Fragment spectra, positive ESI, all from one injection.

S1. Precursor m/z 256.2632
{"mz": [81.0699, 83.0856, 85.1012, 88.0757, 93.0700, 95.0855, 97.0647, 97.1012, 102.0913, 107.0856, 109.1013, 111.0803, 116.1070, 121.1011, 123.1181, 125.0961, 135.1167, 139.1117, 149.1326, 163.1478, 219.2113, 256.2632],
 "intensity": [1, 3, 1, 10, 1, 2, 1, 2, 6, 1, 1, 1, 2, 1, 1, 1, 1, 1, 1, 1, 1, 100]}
Main product ions: 102.0913 C5H12NO+, 88.0757 C4H10NO+. Tentative: Palmitamide (C16H33NO, [M+H]+), CCCCCCCCCCCCCCCC(N)=O, or a close isomer. Shorthand FA 16:0 amide. The spectrum does not place double bonds or branches. Belongs to Fatty Acyls. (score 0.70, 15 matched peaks). Retention 430 s.

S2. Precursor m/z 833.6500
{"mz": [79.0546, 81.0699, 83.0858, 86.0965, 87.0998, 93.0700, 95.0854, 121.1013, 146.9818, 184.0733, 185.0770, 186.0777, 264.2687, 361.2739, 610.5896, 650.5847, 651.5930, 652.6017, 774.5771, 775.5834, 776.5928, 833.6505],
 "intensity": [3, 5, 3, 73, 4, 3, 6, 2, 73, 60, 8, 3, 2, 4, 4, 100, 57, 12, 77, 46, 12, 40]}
Fragments: 774.5771 C44H82NNaO6P+, 146.9818 C2H5NaO4P+, 86.0965 C5H12N+. Likely formula C47H91N2O6P ([M+Na]+, ion C47H91N2NaO6P+). Likely class: Sphingolipids. Estimated probability 0.96. Retention 432 s.

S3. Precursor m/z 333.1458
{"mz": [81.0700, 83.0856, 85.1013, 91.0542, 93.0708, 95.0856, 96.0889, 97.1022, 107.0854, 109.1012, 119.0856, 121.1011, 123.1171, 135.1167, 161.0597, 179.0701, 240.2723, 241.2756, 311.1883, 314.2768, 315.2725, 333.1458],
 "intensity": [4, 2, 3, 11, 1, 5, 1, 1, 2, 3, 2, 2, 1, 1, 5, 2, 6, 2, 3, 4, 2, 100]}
[M+Na]+ of C20H22O3: Avobenzone, COc1ccc(C(=O)CC(=O)c2ccc(C(C)(C)C)cc2)cc1. Likely class: Linear 1,3-diarylpropanoids. This ion alone may not settle the call. Estimated probability 0.90. Retention 433 s.

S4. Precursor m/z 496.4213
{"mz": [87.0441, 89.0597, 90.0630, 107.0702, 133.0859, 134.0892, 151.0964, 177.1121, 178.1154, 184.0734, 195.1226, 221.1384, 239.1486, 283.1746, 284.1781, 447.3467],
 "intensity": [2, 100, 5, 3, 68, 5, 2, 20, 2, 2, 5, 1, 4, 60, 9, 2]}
Assigned ions: 283.1746 C12H27O7+, 195.1226 C8H19O5+. Likely formula C26H54O7 ([M+NH4]+, ion C26H58NO7+). Likely class: Organooxygen compounds. Estimated probability 0.92. Retention 435 s.
Candidates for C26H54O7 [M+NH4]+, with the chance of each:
3,6,9,12,15,18-Hexaoxadotriacontan-1-ol, CCCCCCCCCCCCCCOCCOCCOCCOCCOCCOCCO (0.30)
CCCCCCCCCCCCC(C)OCCOCCOCCOCCOCCOCCO (in silico) (0.07)
none of these (0.63)

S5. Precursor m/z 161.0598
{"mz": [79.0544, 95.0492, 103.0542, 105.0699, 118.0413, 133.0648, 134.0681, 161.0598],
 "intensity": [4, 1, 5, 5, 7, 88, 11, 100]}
Fragments: 133.0648 C9H9O+, 105.0699 C8H9+, 103.0542 C8H7+. The ion is C10H9O2+. Possibly formed in the source. Estimated probability 0.99. Retention 435 s.

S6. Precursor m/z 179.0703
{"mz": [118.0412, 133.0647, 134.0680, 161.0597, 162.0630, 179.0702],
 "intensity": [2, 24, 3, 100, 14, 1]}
Fragments: 161.0597 C10H9O2+, 133.0647 C9H9O+. The ion is C10H11O3+. Likely class: Cinnamic acids and derivatives. Possibly formed in the source. Estimated probability 1.00. Retention 435 s.

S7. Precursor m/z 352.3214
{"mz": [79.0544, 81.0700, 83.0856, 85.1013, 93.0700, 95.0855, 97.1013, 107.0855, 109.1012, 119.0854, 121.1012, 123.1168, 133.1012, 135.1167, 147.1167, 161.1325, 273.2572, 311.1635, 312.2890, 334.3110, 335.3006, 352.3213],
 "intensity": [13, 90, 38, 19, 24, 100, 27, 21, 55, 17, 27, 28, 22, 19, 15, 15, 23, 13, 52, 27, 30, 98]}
Main product ions: 334.3110 C22H40NO+, 312.2890 C19H38NO2+, 109.1012 C8H13+, 95.0855 C7H11+, 83.0856 C6H11+, 81.0700 C6H9+. The ion is C22H42NO2+. Estimated probability 1.00. Retention 437 s.

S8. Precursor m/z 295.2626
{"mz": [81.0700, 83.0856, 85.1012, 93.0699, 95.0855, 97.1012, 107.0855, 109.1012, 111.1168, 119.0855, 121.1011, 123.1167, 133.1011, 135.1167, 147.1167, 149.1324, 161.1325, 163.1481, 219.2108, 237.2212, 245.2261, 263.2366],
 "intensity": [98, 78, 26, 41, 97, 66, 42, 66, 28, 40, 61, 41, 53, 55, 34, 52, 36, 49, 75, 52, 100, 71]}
Main product ions: 263.2366 C18H31O+, 245.2261 C18H29+, 219.2108 C16H27+, 95.0855 C7H11+, 83.0856 C6H11+, 81.0700 C6H9+. The ion is C19H35O2+. Likely class: Fatty Acyls. Estimated probability 1.00. Retention 440 s.

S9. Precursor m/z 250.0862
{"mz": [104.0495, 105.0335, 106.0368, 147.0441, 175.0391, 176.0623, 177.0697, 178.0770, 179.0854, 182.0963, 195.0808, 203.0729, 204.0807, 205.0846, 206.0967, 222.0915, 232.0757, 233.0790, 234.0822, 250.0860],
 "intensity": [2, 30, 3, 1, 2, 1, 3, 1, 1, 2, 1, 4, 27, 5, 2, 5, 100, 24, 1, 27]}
Main product ions: 232.0757 C16H10NO+, 204.0807 C15H10N+, 105.0335 C7H5O+. The ion is C16H12NO2+. Estimated probability 1.00. Retention 440 s.

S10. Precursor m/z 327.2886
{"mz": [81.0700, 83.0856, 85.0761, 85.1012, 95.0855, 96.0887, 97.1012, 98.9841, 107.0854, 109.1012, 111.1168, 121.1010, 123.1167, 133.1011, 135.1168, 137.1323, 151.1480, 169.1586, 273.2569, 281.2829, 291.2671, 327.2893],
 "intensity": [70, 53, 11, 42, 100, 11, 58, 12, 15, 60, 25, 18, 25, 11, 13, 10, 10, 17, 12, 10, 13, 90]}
Peaks explained: 95.0855 C7H11+, 81.0700 C6H9+. The ion is C20H39O3+. Estimated probability 0.99. Retention 441 s.

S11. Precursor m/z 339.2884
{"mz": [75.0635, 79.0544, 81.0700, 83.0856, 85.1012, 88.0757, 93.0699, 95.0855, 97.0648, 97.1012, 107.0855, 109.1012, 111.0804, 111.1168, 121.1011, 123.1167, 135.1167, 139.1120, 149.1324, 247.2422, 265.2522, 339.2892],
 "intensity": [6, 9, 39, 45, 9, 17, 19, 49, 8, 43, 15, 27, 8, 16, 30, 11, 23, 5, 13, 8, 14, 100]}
Assigned ions: 135.1167 C10H15+, 109.1012 C8H13+, 97.1012 C7H13+, 95.0855 C7H11+, 83.0856 C6H11+, 81.0700 C6H9+. The ion is C21H39O3+. Likely class: Glycerolipids. Possibly formed in the source. Estimated probability 1.00. Retention 445 s.

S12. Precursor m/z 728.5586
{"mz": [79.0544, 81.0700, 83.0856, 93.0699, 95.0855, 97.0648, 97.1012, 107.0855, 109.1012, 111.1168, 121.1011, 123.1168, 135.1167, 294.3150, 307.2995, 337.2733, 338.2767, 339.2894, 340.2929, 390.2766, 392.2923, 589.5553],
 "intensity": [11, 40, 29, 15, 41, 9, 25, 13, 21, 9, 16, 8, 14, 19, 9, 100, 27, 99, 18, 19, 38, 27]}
Fragment formulas: 339.2894 C21H39O3+, 337.2733 C21H37O3+, 95.0855 C7H11+, 81.0700 C6H9+. Likely formula C41H78NO7P ([M+H]+, ion C41H79NO7P+). Likely class: Glycerophospholipids. Estimated probability 0.91. Retention 445 s.

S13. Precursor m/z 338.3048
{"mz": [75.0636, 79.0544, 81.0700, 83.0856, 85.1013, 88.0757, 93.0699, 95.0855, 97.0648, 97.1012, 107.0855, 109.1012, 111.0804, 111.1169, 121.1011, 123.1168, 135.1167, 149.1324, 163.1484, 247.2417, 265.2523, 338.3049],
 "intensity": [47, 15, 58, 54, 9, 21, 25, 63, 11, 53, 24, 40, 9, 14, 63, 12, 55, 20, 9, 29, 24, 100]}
Assigned ions: 135.1167 C10H15+, 95.0855 C7H11+, 81.0700 C6H9+. The ion is C21H40NO2+. Estimated probability 0.96. Retention 448 s.

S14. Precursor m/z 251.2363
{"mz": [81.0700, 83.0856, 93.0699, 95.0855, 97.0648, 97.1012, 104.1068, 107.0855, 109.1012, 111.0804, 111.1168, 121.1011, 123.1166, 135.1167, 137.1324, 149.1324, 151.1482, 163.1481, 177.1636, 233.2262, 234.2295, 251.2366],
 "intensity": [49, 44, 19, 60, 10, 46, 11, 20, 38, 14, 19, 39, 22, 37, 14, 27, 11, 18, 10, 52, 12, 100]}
Fragments: 233.2262 C17H29+, 95.0855 C7H11+, 81.0700 C6H9+. The ion is C17H31O+. Estimated probability 1.00. Retention 451 s.

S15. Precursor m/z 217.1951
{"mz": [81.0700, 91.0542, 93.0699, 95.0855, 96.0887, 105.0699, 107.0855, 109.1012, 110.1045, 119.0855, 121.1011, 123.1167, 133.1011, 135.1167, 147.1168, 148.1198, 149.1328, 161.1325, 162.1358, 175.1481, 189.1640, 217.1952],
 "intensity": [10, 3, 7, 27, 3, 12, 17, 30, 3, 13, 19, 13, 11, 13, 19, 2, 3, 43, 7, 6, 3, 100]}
Fragment formulas: 161.1325 C12H17+, 147.1168 C11H15+, 135.1167 C10H15+, 109.1012 C8H13+, 107.0855 C8H11+, 95.0855 C7H11+. The ion is C16H25+. Estimated probability 1.00. Retention 452 s.

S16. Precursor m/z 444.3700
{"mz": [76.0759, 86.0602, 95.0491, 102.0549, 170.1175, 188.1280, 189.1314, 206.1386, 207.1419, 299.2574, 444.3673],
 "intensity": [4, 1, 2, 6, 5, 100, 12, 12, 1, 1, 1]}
Main product ions: 206.1386 C9H20NO4+, 188.1280 C9H18NO3+, 102.0549 C4H8NO2+. Likely formula C25H49NO5 ([M+H]+, ion C25H50NO5+). Estimated probability 0.98. Retention 454 s.
Candidates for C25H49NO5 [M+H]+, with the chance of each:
CCCCCCCCCCCCCCCC(=O)OCCCNC(=O)C(O)C(C)(C)CO (in silico) (0.21)
CCCCCCCCCCCCCCCC(=O)OCC(C)(C)C(O)C(=O)NCCCO (0.06)
none of these (0.73)

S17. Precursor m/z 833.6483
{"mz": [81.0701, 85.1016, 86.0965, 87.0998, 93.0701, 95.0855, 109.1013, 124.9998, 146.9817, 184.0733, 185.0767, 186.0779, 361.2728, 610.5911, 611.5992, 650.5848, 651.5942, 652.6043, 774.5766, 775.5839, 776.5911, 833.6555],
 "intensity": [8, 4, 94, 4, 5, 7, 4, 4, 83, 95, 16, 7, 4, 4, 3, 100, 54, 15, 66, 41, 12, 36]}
Main product ions: 146.9817 C2H5NaO4P+, 86.0965 C5H12N+. The ion is C47H91N2NaO6P+. Likely class: Sphingolipids. Estimated probability 0.99. Retention 458 s.

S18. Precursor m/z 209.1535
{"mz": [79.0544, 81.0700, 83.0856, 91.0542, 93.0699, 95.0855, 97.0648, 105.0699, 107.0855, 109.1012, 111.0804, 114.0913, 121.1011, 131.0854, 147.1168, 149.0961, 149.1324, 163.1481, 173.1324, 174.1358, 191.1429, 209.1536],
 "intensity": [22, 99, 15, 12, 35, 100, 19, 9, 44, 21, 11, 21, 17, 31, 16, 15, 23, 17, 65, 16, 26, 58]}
Fragment formulas: 173.1324 C13H17+, 131.0854 C10H11+, 107.0855 C8H11+, 95.0855 C7H11+, 93.0699 C7H9+, 81.0700 C6H9+. The ion is C13H21O2+. Estimated probability 1.00. Retention 459 s.

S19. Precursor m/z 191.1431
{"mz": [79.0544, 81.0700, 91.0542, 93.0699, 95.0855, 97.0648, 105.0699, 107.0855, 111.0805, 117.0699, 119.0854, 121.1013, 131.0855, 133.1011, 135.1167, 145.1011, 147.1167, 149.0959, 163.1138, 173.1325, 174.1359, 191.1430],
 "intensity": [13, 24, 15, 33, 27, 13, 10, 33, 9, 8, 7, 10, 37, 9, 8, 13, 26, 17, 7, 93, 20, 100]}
Fragments: 173.1325 C13H17+, 147.1167 C11H15+, 131.0855 C10H11+, 107.0855 C8H11+, 95.0855 C7H11+, 93.0699 C7H9+. The ion is C13H19O+. Estimated probability 1.00. Retention 461 s.

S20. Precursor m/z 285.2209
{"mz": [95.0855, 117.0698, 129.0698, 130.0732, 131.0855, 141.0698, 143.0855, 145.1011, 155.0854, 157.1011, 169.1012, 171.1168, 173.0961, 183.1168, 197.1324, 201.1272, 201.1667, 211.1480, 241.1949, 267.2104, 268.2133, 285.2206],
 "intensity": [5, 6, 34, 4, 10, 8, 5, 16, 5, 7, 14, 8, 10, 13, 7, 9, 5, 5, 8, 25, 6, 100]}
Main product ions: 267.2104 C20H27+, 145.1011 C11H13+, 129.0698 C10H9+. The ion is C20H29O+. Estimated probability 1.00. Retention 462 s.

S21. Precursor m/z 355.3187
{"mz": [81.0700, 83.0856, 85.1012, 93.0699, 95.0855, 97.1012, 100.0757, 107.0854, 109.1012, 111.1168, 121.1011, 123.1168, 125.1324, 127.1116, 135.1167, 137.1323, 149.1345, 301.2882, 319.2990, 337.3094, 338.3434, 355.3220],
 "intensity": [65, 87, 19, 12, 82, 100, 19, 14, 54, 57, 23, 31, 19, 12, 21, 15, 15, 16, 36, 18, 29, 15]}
Fragment formulas: 111.1168 C8H15+, 109.1012 C8H13+, 97.1012 C7H13+, 95.0855 C7H11+, 83.0856 C6H11+, 81.0700 C6H9+. The ion is C22H43O3+. Estimated probability 0.99. Retention 466 s.

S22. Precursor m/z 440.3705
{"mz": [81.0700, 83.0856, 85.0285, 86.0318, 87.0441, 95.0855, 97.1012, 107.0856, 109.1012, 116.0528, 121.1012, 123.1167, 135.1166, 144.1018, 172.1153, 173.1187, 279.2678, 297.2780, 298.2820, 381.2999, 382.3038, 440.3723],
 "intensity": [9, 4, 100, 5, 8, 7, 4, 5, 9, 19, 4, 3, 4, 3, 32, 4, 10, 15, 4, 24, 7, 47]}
Assigned ions: 381.2999 C23H41O4+, 297.2780 C19H37O2+, 279.2678 C19H35O+, 85.0285 C4H5O2+. The ion is C26H50NO4+. Likely class: Fatty Acyls. Estimated probability 0.96. Retention 468 s.

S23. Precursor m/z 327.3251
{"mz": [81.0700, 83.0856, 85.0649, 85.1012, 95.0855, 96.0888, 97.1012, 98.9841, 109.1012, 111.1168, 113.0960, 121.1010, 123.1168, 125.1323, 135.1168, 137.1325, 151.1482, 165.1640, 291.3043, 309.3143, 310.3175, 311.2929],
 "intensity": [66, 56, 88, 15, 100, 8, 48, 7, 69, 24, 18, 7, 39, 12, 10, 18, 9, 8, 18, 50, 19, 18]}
Main product ions: 109.1012 C8H13+, 95.0855 C7H11+, 85.0649 C5H9O+, 81.0700 C6H9+. Likely formula C21H42O2 ([M+H]+, ion C21H43O2+). Estimated probability 0.97. Retention 469 s.

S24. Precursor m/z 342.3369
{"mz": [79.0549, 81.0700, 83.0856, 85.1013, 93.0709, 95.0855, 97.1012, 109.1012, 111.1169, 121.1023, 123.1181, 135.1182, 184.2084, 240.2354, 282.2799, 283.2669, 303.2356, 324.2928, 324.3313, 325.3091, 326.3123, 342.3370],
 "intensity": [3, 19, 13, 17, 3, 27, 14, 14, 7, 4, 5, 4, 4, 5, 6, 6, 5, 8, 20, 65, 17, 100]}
Peaks explained: 325.3091 C21H41O2+, 95.0855 C7H11+, 85.1013 C6H13+, 81.0700 C6H9+. The ion is C21H44NO2+. Estimated probability 1.00. Retention 471 s.

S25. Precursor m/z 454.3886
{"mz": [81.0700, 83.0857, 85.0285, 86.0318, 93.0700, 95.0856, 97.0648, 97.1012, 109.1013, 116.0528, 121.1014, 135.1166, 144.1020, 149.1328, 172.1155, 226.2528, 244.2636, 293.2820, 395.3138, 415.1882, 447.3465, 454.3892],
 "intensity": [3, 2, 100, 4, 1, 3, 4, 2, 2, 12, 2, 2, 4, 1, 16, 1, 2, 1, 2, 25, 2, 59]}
Peaks explained: 97.0648 C6H9O+, 85.0285 C4H5O2+. Lipid: CAR 20:1 (C27H51NO4, [M+H]+). Retention 474 s.

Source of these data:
Organisms in the study include: Homo sapiens, Propionibacterium acnes
Instrument: Q Exactive
Preparation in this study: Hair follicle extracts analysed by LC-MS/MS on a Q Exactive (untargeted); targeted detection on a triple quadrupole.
Study: hair follicles propimycin detection
Keywords: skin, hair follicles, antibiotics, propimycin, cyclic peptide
